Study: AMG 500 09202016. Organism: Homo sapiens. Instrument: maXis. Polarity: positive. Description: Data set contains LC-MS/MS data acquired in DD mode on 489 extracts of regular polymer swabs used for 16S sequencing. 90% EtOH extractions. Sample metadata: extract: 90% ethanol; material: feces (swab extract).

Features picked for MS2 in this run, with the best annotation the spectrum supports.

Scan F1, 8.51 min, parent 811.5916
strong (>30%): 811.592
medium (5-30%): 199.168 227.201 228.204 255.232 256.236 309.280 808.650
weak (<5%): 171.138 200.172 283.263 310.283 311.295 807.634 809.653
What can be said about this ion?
Unassigned.

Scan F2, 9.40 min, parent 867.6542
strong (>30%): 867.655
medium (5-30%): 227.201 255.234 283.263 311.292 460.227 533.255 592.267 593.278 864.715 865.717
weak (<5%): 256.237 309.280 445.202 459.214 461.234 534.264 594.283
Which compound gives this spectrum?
Unknown.

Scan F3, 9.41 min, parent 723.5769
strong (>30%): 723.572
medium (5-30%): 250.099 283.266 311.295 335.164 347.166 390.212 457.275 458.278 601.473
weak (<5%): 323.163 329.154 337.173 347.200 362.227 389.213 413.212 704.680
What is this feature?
No confident match or formula.

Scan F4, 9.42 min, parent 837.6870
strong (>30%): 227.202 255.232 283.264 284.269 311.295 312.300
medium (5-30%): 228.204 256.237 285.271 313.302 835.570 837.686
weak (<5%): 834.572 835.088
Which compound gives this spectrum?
Unassigned.

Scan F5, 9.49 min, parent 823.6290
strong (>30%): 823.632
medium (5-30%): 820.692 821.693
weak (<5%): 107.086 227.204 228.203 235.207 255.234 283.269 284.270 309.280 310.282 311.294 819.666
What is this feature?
Not annotated.

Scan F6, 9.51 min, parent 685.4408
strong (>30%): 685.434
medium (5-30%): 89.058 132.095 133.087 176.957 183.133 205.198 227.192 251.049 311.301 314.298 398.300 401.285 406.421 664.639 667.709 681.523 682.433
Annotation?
Unassigned.

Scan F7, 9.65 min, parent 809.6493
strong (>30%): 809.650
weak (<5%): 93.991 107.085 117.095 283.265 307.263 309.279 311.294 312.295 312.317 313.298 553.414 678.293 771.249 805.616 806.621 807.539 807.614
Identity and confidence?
Not annotated.

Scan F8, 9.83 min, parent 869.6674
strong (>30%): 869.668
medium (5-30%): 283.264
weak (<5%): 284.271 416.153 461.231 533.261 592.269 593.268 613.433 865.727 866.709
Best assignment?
Unassigned.
